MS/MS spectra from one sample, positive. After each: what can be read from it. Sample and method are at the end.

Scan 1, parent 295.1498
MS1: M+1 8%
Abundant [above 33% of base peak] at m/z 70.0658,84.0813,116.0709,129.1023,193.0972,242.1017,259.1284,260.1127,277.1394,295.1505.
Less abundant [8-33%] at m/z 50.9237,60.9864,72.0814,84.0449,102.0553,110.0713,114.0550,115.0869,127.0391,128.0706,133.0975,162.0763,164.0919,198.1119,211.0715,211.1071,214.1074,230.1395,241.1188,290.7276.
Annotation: Ion C11H23N2O7+, likely [M+H]+ of C11H22N2O7; structure open. Class: Carboxylic acids and derivatives. Estimated probability 0.98. Eluted at 11.5 min. CE 35.
Possible structures for C11H22N2O7 [M+H]+ (probability): NCCCC(NCC(=O)C(O)C(O)C(O)CO)C(=O)O 0.12; NC(CCCNCC(=O)C(O)C(O)C(O)CO)C(=O)O (in silico) 0.08; something else 0.80
Annotated peaks: 295.1505 C11H23N2O7+ precursor; 277.1394 C11H21N2O6+ (loss of H2O); 260.1127 C11H18NO6+ (loss of H2O + NH3); 241.1188 C11H17N2O4+ (loss of 3 H2O); 214.1074 C10H16NO4+ (loss of CH7NO3); 211.0715 C9H11N2O4+ (loss of C2H12O3); 193.0972 C10H13N2O2+ (loss of CH10O5); 164.0919 C6H14NO4+ (loss of C5H9NO3); 162.0763 C6H12NO4+ (loss of C5H11NO3); 133.0975 C5H13N2O2+ (loss of C6H10O5); 129.1023 C6H13N2O+ (loss of C5H10O6); 128.0706 C6H10NO2+ (loss of C5H13NO5); 127.0391 C6H7O3+ (loss of C5H16N2O4); 116.0709 C5H10NO2+ (loss of C6H13NO5); 115.0869 C5H11N2O+ (loss of C6H12O6); 114.0550 C5H8NO2+ (loss of C6H15NO5); 102.0553 C4H8NO2+ (loss of C7H15NO5); 84.0813 C5H10N+; 84.0449 C4H6NO+; 72.0814 C4H10N+; 70.0658 C4H8N+

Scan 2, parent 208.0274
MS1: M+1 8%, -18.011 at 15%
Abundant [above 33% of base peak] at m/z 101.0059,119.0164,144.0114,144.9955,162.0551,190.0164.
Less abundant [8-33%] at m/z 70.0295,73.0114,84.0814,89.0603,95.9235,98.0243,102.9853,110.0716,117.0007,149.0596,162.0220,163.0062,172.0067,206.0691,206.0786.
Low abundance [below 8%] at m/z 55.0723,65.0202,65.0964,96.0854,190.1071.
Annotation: Composition C6H10NO5S+; not identified further. Estimated probability 0.95. Eluted at 11.2 min. CE 35.
Annotated peaks: 190.0164 C6H8NO4S+ (loss of H2O); 172.0067 C6H6NO3S+ (loss of 2 H2O); 163.0062 C5H7O4S+ (loss of CH3NO); 162.0220 C5H8NO3S+ (loss of CH2O2); 144.9955 C5H5O3S+ (loss of CH5NO2); 144.0114 C5H6NO2S+ (loss of CH2O2 + H2O); 119.0164 C4H7O2S+ (loss of C2H3NO3); 117.0007 C4H5O2S+ (loss of C2H5NO3); 102.9853 C3H3O2S+ (loss of C3H7NO3); 101.0059 C4H5OS+ (loss of C2H5NO4); 98.0243 C4H4NO2+ (loss of C2H6O3S); 89.0603 C4H9O2+ (loss of C2HNO3S); 84.0814 C5H10N+ (loss of CO5S); 73.0114 C3H5S+ (loss of C3H5NO5); 70.0295 C3H4NO+ (loss of C3H6O4S)

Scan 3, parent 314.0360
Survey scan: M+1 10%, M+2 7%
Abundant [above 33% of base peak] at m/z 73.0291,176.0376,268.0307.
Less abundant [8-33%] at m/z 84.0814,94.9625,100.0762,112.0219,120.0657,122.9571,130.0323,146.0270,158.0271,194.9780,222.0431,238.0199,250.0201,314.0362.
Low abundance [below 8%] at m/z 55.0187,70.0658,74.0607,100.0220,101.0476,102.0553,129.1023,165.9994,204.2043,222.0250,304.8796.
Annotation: Ion C9H16NO7S2+, likely [M+H]+ of C9H15NO7S2; structure open. Class: Carboxylic acids and derivatives. Estimated probability 0.94. Eluted at 11.3 min. CE 35.
Possible structures for C9H15NO7S2 [M+H]+ (probability): CC(O)C(NC(CSSCC(=O)O)C(=O)O)C(=O)O (in silico) 0.09; O=C(O)CSSCC(NC(CCO)C(=O)O)C(=O)O (in silico) 0.05; something else 0.86
Annotated peaks: 314.0362 C9H16NO7S2+ precursor; 268.0307 C8H14NO5S2+ (loss of CH2O2); 250.0201 C8H12NO4S2+ (loss of CH2O2 + H2O); 238.0199 C7H12NO4S2+ (loss of C2H4O3); 222.0431 C7H12NO5S+ (loss of C2H4O2S); 194.9780 C5H7O4S2+ (loss of C4H9NO3); 176.0376 C6H10NO3S+ (loss of C3H6O4S); 158.0271 C6H8NO2S+ (loss of C3H8O5S); 146.0270 C5H8NO2S+ (loss of C4H8O5S); 130.0323 C5H8NOS+ (loss of C4H8O6S); 122.9571 C2H3O2S2+ (loss of C7H13NO5); 120.0657 C4H10NO3+ (loss of C5H6O4S2); 112.0219 C5H6NS+; 100.0762 C5H10NO+; 100.0220 C4H6NS+; 94.9625 CH3OS2+; 84.0814 C5H10N+; 74.0607 C3H8NO+; 73.0291 C3H5O2+; 70.0658 C4H8N+

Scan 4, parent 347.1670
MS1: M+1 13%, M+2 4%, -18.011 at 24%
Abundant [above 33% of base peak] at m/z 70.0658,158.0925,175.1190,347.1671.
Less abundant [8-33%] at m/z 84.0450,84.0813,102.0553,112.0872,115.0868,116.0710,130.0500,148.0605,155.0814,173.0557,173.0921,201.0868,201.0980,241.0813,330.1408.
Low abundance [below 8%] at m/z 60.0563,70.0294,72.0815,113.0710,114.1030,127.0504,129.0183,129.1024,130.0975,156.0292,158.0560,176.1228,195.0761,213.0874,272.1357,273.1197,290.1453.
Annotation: Ion C12H23N6O6+, likely [M+H]+ of C12H22N6O6; structure open. Estimated probability 0.99. Eluted at 11.4 min. CE 35.
Annotated peaks: 347.1671 C12H23N6O6+ precursor; 330.1408 C12H20N5O6+ (loss of NH3); 273.1197 C10H17N4O5+ (loss of C2H6N2O); 272.1357 C10H18N5O4+ (loss of C2H5NO2); 213.0874 C9H13N2O4+ (loss of C3H10N4O2); 201.0980 C7H13N4O3+ (loss of C5H10N2O3); 201.0868 C8H13N2O4+ (loss of C4H10N4O2); 195.0761 C9H11N2O3+ (loss of C3H12N4O3); 175.1190 C6H15N4O2+ (loss of C6H8N2O4); 173.0921 C7H13N2O3+ (loss of C5H10N4O3); 173.0557 C6H9N2O4+ (loss of C6H14N4O2); 158.0925 C6H12N3O2+ (loss of C6H11N3O4); 156.0292 C6H6NO4+ (loss of C6H17N5O2); 155.0814 C7H11N2O2+ (loss of C5H12N4O4); 148.0605 C5H10NO4+ (loss of C7H13N5O2); 130.0975 C5H12N3O+; 130.0500 C5H8NO3+; 129.1024 C6H13N2O+; 129.0183 C5H5O4+; 127.0504 C5H7N2O2+; 116.0710 C5H10NO2+; 115.0868 C5H11N2O+; 114.1030 C5H12N3+; 113.0710 C5H9N2O+; 112.0872 C5H10N3+; 102.0553 C4H8NO2+; 84.0813 C5H10N+; 84.0450 C4H6NO+; 72.0815 C4H10N+; 70.0658 C4H8N+; 70.0294 C3H4NO+

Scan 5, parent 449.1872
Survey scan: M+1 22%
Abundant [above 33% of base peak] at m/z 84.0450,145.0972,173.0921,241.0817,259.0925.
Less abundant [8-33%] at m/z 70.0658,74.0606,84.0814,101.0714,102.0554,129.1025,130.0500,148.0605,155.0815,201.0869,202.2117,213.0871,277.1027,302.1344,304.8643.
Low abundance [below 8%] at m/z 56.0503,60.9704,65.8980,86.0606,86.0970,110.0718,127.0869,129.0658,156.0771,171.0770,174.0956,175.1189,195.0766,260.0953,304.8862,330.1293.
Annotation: Ion C17H29N4O10+, likely [M+H]+ of C17H28N4O10; structure open. Estimated probability 0.98. Eluted at 11.4 min. CE 35.
Possible structures for C17H28N4O10 [M+H]+ (probability): CC(NC(=O)C(N)C(C)O)C(=O)NC(CCC(=O)O)C(=O)NC(CCC(=O)O)C(=O)O (in silico) 0.11; something else 0.89
Annotated peaks: 330.1293 C13H20N3O7+ (loss of C4H9NO3); 259.0925 C10H15N2O6+ (loss of C7H14N2O4); 241.0817 C10H13N2O5+; 213.0871 C9H13N2O4+; 201.0869 C8H13N2O4+; 195.0766 C9H11N2O3+; 175.1189 C6H15N4O2+; 173.0921 C7H13N2O3+; 171.0770 C7H11N2O3+; 155.0815 C7H11N2O2+; 148.0605 C5H10NO4+; 145.0972 C6H13N2O2+; 130.0500 C5H8NO3+; 129.1025 C6H13N2O+; 127.0869 C6H11N2O+; 110.0718 C5H8N3+; 102.0554 C4H8NO2+; 101.0714 C4H9N2O+; 86.0606 C4H8NO+; 84.0814 C5H10N+; 84.0450 C4H6NO+; 74.0606 C3H8NO+; 70.0658 C4H8N+; 56.0503 C3H6N+

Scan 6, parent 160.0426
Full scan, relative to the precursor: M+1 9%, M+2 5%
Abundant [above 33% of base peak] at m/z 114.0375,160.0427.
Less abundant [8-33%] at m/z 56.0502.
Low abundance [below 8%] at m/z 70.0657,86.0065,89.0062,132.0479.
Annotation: Composition C6H10NO2S+; not identified further. Estimated probability 1.00. Eluted at 11.2 min. CE 35.
Annotated peaks: 160.0427 C6H10NO2S+ precursor; 132.0479 C5H10NOS+ (loss of CO); 114.0375 C5H8NS+ (loss of CH2O2); 89.0062 C3H5OS+ (loss of C3H5NO); 70.0657 C4H8N+ (loss of C2H2O2S); 56.0502 C3H6N+ (loss of C3H4O2S)

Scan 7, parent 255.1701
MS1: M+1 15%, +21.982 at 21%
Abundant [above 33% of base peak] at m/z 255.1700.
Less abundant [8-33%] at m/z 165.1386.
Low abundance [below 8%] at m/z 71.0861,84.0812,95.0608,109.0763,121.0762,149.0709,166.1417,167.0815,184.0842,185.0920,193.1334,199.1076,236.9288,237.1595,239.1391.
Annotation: Tentative composition C13H23N2O3+. Estimated probability 0.78. Eluted at 11.5 min. CE 35.
Annotated peaks: 255.1700 C13H23N2O3+ precursor; 239.1391 C12H19N2O3+ (loss of CH4); 237.1595 C13H21N2O2+ (loss of H2O); 199.1076 C9H15N2O3+ (loss of C4H8); 193.1334 C11H17N2O+ (loss of C2H6O2); 185.0920 C8H13N2O3+ (loss of C5H10); 167.0815 C8H11N2O2+ (loss of C5H12O); 165.1386 C10H17N2+ (loss of C3H6O3); 121.0762 C7H9N2+ (loss of C6H14O3); 109.0763 C6H9N2+ (loss of C7H14O3); 95.0608 C5H7N2+ (loss of C8H16O3); 71.0861 C5H11+ (loss of C8H12N2O3)

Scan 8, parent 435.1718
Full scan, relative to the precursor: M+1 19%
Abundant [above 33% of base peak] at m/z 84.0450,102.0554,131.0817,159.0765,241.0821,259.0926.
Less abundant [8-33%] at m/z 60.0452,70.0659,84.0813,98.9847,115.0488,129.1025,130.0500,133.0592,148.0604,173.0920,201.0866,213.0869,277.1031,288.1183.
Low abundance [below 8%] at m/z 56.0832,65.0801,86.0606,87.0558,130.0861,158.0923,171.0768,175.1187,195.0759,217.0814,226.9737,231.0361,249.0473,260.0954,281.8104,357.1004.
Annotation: Ion C16H27N4O10+, likely [M+H]+ of C16H26N4O10; structure open. Class: Polypeptides. Estimated probability 0.97. Eluted at 11.6 min. CE 35.
Possible structures for C16H26N4O10 [M+H]+ (probability): CC(NC(=O)C(N)CO)C(=O)NC(CCC(=O)O)C(=O)NC(CCC(=O)O)C(=O)O (in silico) 0.13; something else 0.87
Annotated peaks: 277.1031 C10H17N2O7+ (loss of C6H10N2O3); 259.0926 C10H15N2O6+ (loss of C6H12N2O4); 249.0473 C6H9N4O7+ (loss of C10H18O3); 241.0821 C10H13N2O5+ (loss of C6H14N2O5); 213.0869 C9H13N2O4+; 201.0866 C8H13N2O4+; 175.1187 C6H15N4O2+; 173.0920 C7H13N2O3+; 171.0768 C7H11N2O3+; 159.0765 C6H11N2O3+; 158.0923 C6H12N3O2+; 148.0604 C5H10NO4+; 131.0817 C5H11N2O2+; 130.0861 C6H12NO2+; 130.0500 C5H8NO3+; 129.1025 C6H13N2O+; 102.0554 C4H8NO2+; 87.0558 C3H7N2O+; 86.0606 C4H8NO+; 84.0813 C5H10N+; 84.0450 C4H6NO+; 70.0659 C4H8N+; 60.0452 C2H6NO+

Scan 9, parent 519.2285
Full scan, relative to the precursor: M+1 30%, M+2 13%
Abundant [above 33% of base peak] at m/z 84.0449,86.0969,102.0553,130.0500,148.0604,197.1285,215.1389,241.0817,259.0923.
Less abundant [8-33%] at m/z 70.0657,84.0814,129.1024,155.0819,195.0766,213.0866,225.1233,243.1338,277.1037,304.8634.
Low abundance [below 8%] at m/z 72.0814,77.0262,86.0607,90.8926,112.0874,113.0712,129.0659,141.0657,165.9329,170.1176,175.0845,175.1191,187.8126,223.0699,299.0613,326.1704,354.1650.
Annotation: Ion C21H35N4O11+, likely [M+H]+ of C21H34N4O11; structure open. Class: Polypeptides. Estimated probability 0.97. Eluted at 11.5 min. CE 35.
Possible structures for C21H34N4O11 [M+H]+ (probability): CC(C)CC(NC(=O)C(N)CCC(=O)O)C(=O)NC(CCC(=O)O)C(=O)NC(CCC(=O)O)C(=O)O (in silico) 0.15; something else 0.85
Annotated peaks: 299.0613 C9H15O11+; 277.1037 C10H17N2O7+; 259.0923 C10H15N2O6+; 243.1338 C11H19N2O4+; 241.0817 C10H13N2O5+; 225.1233 C11H17N2O3+; 215.1389 C10H19N2O3+; 213.0866 C9H13N2O4+; 197.1285 C10H17N2O2+; 195.0766 C9H11N2O3+; 175.1191 C6H15N4O2+; 170.1176 C9H16NO2+; 155.0819 C7H11N2O2+; 148.0604 C5H10NO4+; 141.0657 C6H9N2O2+; 130.0500 C5H8NO3+; 129.1024 C6H13N2O+; 129.0659 C5H9N2O2+; 113.0712 C5H9N2O+; 112.0874 C5H10N3+; 102.0553 C4H8NO2+; 86.0969 C5H12N+; 86.0607 C4H8NO+; 84.0814 C5H10N+; 84.0449 C4H6NO+; 72.0814 C4H10N+; 70.0657 C4H8N+

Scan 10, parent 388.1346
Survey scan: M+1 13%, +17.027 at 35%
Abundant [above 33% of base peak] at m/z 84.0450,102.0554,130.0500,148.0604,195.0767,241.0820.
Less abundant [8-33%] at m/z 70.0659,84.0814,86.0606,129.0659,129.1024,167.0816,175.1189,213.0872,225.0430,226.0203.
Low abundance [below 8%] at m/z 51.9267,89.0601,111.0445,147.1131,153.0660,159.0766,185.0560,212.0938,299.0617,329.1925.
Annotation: Ion C15H22N3O9+, likely [M+H]+ of C15H21N3O9; structure open. Estimated probability 0.90. Eluted at 11.5 min. CE 35.
Possible structures (probability): O=C(O)CCC(NC(=O)C(CCC(=O)O)NC(=O)C1CCC(=O)N1)C(=O)O as [M+H]+ (in silico) 0.15; H-Glu-Glu-Glu-OH, NC(CCC(=O)O)C(=O)NC(CCC(=O)O)C(=O)NC(CCC(=O)O)C(=O)O as [M+H-H2O]+ 0.11; something else 0.74
Annotated peaks: 241.0820 C10H13N2O5+ (loss of C5H9NO4); 226.0203 C5H8NO9+ (loss of C10H14N2); 225.0430 C13H7NO3+•; 213.0872 C9H13N2O4+ (loss of C6H9NO5); 195.0767 C9H11N2O3+ (loss of C6H11NO6); 185.0560 C7H9N2O4+; 167.0816 C8H11N2O2+; 159.0766 C6H11N2O3+; 153.0660 C7H9N2O2+; 148.0604 C5H10NO4+; 147.1131 C6H15N2O2+; 130.0500 C5H8NO3+; 129.1024 C6H13N2O+; 129.0659 C5H9N2O2+; 111.0445 C6H7O2+; 102.0554 C4H8NO2+; 89.0601 C4H9O2+; 86.0606 C4H8NO+; 84.0814 C5H10N+; 84.0450 C4H6NO+; 70.0659 C4H8N+

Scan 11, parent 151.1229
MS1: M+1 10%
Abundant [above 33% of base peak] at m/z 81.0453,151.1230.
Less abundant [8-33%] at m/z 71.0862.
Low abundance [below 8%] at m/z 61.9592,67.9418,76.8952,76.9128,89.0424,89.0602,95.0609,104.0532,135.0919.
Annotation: Composition C9H15N2+; not identified further. Estimated probability 1.00. Eluted at 11.5 min. CE 35.
Annotated peaks: 151.1230 C9H15N2+ precursor; 135.0919 C8H11N2+ (loss of CH4); 95.0609 C5H7N2+ (loss of C4H8); 81.0453 C4H5N2+ (loss of C5H10); 71.0862 C5H11+ (loss of C4H4N2)

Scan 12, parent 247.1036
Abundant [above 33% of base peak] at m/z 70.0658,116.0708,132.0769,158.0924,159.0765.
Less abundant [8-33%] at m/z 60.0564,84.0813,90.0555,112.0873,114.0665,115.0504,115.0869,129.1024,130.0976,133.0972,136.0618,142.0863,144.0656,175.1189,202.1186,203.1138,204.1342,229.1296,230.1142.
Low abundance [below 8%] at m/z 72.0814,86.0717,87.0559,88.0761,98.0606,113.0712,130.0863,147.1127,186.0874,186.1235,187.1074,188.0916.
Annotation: Ion C8H15N4O5+, likely [M+H]+ of C8H14N4O5; structure open. Estimated probability 0.92. Eluted at 11.2 min. CE 35.
Annotated peaks: 203.1138 C7H15N4O3+ (loss of CO2); 186.0874 C7H12N3O3+ (loss of CH3NO2); 175.1189 C6H15N4O2+ (loss of C2O3); 159.0765 C6H11N2O3+ (loss of C2H4N2O2); 158.0924 C6H12N3O2+ (loss of C2H3NO3); 147.1127 C6H15N2O2+ (loss of C2N2O3); 144.0656 C6H10NO3+ (loss of C2H5N3O2); 142.0863 C7H12NO2+ (loss of CH3N3O3); 136.0618 C4H10NO4+ (loss of C4H5N3O); 133.0972 C5H13N2O2+ (loss of C3H2N2O3); 132.0769 C4H10N3O2+ (loss of C4H5NO3); 130.0976 C5H12N3O+ (loss of C3H3NO4); 130.0863 C6H12NO2+ (loss of C2H3N3O3); 129.1024 C6H13N2O+ (loss of C2H2N2O4); 116.0708 C5H10NO2+ (loss of C3H5N3O3); 115.0869 C5H11N2O+ (loss of C3H4N2O4); 115.0504 C4H7N2O2+ (loss of C4H8N2O3); 114.0665 C4H8N3O+ (loss of C4H7NO4); 112.0873 C5H10N3+ (loss of C3H5NO5); 98.0606 C5H8NO+ (loss of C3H7N3O4); 90.0555 C3H8NO2+ (loss of C5H7N3O3); 87.0559 C3H7N2O+ (loss of C5H8N2O4); 84.0813 C5H10N+ (loss of C3H5N3O5); 72.0814 C4H10N+ (loss of C4H5N3O5); 70.0658 C4H8N+ (loss of C4H7N3O5)

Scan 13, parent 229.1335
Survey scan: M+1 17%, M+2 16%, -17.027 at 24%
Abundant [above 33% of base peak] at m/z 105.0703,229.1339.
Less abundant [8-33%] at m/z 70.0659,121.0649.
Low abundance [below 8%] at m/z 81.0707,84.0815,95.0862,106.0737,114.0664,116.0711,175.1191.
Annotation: Composition C14H17N2O+; not identified further. Estimated probability 0.94. Eluted at 11.2 min. CE 35.
Annotated peaks: 229.1339 C14H17N2O+ precursor; 121.0649 C8H9O+ (loss of C6H8N2); 105.0703 C8H9+ (loss of C6H8N2O); 95.0862 C7H11+ (loss of C7H6N2O); 84.0815 C5H10N+ (loss of C9H7NO); 70.0659 C4H8N+ (loss of C10H9NO)

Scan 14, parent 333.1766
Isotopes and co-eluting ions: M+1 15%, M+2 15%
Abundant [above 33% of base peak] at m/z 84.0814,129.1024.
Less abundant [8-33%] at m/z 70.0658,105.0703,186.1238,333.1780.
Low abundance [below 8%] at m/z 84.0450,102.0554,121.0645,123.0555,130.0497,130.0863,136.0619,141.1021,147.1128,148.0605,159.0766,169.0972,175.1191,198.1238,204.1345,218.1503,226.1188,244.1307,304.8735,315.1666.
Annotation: Ion C13H25N4O6+, likely [M+H]+ of C13H24N4O6; structure open. Estimated probability 0.98. Eluted at 11.4 min. CE 35.
Annotated peaks: 333.1780 C13H25N4O6+ precursor; 244.1307 C10H18N3O4+ (loss of C3H7NO2); 226.1188 C10H16N3O3+ (loss of C3H9NO3); 218.1503 C9H20N3O3+ (loss of C4H5NO3); 198.1238 C9H16N3O2+ (loss of C4H9NO4); 186.1238 C8H16N3O2+ (loss of C5H9NO4); 169.0972 C8H13N2O2+ (loss of C5H12N2O4); 148.0605 C5H10NO4+ (loss of C8H15N3O2); 147.1128 C6H15N2O2+ (loss of C7H10N2O4); 141.1021 C7H13N2O+ (loss of C6H12N2O5); 130.0863 C6H12NO2+; 130.0497 C5H8NO3+; 129.1024 C6H13N2O+; 123.0555 C6H7N2O+; 105.0703 C8H9+; 102.0554 C4H8NO2+; 84.0814 C5H10N+; 84.0450 C4H6NO+; 70.0658 C4H8N+

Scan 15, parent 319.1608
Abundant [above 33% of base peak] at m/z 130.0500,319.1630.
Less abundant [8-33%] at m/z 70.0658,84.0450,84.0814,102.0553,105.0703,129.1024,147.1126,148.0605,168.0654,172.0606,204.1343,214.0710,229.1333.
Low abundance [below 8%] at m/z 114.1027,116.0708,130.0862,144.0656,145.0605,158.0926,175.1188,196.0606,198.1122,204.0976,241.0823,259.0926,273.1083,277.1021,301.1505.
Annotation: Ion C12H23N4O6+, likely [M+H]+ of C12H22N4O6; structure open. Estimated probability 0.93. Eluted at 11.7 min. CE 35.
Possible structures for C12H22N4O6 [M+H]+ (probability): aspartylglycyllysine, NCCCCC(NC(=O)CNC(=O)C(N)CC(=O)O)C(=O)O 0.24; something else 0.76
Annotated peaks: 319.1630 C12H23N4O6+ precursor; 301.1505 C12H21N4O5+ (loss of H2O); 259.0926 C10H15N2O6+ (loss of C2H8N2); 214.0710 C9H12NO5+ (loss of C3H11N3O); 204.1343 C8H18N3O3+ (loss of C4H5NO3); 196.0606 C9H10NO4+ (loss of C3H13N3O2); 175.1188 C6H15N4O2+ (loss of C6H8O4); 172.0606 C7H10NO4+ (loss of C5H13N3O2); 168.0654 C8H10NO3+ (loss of C4H13N3O3); 148.0605 C5H10NO4+ (loss of C7H13N3O2); 147.1126 C6H15N2O2+ (loss of C6H8N2O4); 144.0656 C6H10NO3+ (loss of C6H13N3O3); 130.0862 C6H12NO2+ (loss of C6H11N3O4); 130.0500 C5H8NO3+ (loss of C7H15N3O3); 129.1024 C6H13N2O+ (loss of C6H10N2O5); 116.0708 C5H10NO2+; 105.0703 C8H9+; 102.0553 C4H8NO2+; 84.0814 C5H10N+; 84.0450 C4H6NO+; 70.0658 C4H8N+

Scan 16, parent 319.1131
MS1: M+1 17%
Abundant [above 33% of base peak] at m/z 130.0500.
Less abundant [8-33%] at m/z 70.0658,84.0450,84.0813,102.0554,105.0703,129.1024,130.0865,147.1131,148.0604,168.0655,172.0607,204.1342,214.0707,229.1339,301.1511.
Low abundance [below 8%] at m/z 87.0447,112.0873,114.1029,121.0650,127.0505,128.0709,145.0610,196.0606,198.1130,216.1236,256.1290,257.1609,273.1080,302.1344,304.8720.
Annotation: Ion C12H19N2O8+, likely [M+H]+ of C12H18N2O8; structure open. Estimated probability 0.98. Eluted at 11.7 min. CE 35.
Annotated peaks: 273.1080 C11H17N2O6+ (loss of CH2O2); 214.0707 C9H12NO5+ (loss of C3H7NO3); 198.1130 C10H16NO3+ (loss of C2H3NO5); 196.0606 C9H10NO4+ (loss of C3H9NO4); 172.0607 C7H10NO4+ (loss of C5H9NO4); 168.0655 C8H10NO3+ (loss of C4H9NO5); 148.0604 C5H10NO4+ (loss of C7H9NO4); 147.1131 C6H15N2O2+ (loss of C6H4O6); 145.0610 C5H9N2O3+ (loss of C7H10O5); 130.0865 C6H12NO2+ (loss of C6H7NO6); 130.0500 C5H8NO3+ (loss of C7H11NO5); 129.1024 C6H13N2O+ (loss of C6H6O7); 121.0650 C8H9O+ (loss of C4H10N2O7); 105.0703 C8H9+; 102.0554 C4H8NO2+; 84.0813 C5H10N+; 84.0450 C4H6NO+; 70.0658 C4H8N+

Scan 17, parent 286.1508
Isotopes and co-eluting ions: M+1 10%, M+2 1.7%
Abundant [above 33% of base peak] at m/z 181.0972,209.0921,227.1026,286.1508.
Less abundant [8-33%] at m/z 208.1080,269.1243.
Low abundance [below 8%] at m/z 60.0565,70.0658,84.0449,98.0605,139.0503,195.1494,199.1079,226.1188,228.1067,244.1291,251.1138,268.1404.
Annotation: Ion C11H20N5O4+, likely [M+H]+ of C11H19N5O4; structure open. Class: Carboxylic acids and derivatives. Estimated probability 0.98. Eluted at 11.3 min. CE 35.
Possible structures for C11H19N5O4 [M+H]+ (probability): cyclo(L-arginyl-glutamyl), N=C(N)NCCCC1NC(=O)C(CCC(=O)O)NC1=O 0.50; NC(N)=NCCCC(NC(=O)C1CCC(=O)N1)C(=O)O 0.03; something else 0.47
Annotated peaks: 286.1508 C11H20N5O4+ precursor; 269.1243 C11H17N4O4+ (loss of NH3); 251.1138 C11H15N4O3+ (loss of H2O + NH3); 227.1026 C10H15N2O4+ (loss of CH5N3); 226.1188 C10H16N3O3+ (loss of CH4N2O); 209.0921 C10H13N2O3+ (loss of CH7N3O); 208.1080 C10H14N3O2+ (loss of CH6N2O2); 199.1079 C9H15N2O3+ (loss of C2H5N3O); 181.0972 C9H13N2O2+ (loss of C2H7N3O2); 139.0503 C6H7N2O2+ (loss of C5H13N3O2); 70.0658 C4H8N+

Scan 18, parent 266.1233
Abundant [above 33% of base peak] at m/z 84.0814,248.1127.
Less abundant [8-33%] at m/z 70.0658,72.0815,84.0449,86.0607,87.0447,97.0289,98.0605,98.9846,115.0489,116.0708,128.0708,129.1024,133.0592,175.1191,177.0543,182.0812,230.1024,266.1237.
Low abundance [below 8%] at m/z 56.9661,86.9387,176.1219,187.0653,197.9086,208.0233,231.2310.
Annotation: Ion C10H20NO7+, likely [M+H]+ of C10H19NO7; structure open. Estimated probability 0.98. Eluted at 11.6 min. CE 35.
Possible structures for C10H19NO7 [M+H]+ (probability): 1-[(3-carboxypropyl)amino]-1-deoxy-fructofuranose, O=C(O)CCCNCC1(O)OC(CO)C(O)C1O 0.14; O=CC(NCCCC(=O)O)C(O)C(O)C(O)CO (in silico) 0.06; O=C(O)CCCNCC(=O)C(O)C(O)C(O)CO 0.06; something else 0.74
Annotated peaks: 266.1237 C10H20NO7+ precursor; 248.1127 C10H18NO6+ (loss of H2O); 230.1024 C10H16NO5+ (loss of 2 H2O); 182.0812 C9H12NO3+ (loss of CH8O4); 177.0543 C10H9O3+ (loss of H11NO4); 128.0708 C6H10NO2+ (loss of C4H10O5); 116.0708 C5H10NO2+ (loss of C5H10O5); 98.0605 C5H8NO+ (loss of C5H12O6); 97.0289 C5H5O2+ (loss of C5H15NO5); 87.0447 C4H7O2+ (loss of C6H13NO5); 86.0607 C4H8NO+ (loss of C6H12O6); 84.0814 C5H10N+ (loss of C5H10O7); 84.0449 C4H6NO+ (loss of C6H14O6); 72.0815 C4H10N+ (loss of C6H10O7); 70.0658 C4H8N+ (loss of C6H12O7)

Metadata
Sample origin: Bacteroides thetaiotaomicron
Acquired on: Thermo Q-Exactive HF
Run details: material: microbial cells; strain: ATCC 29148; treatment: 13C-labelled inulin tracer; time: 24 h; method: HILIC-HRMS
Title: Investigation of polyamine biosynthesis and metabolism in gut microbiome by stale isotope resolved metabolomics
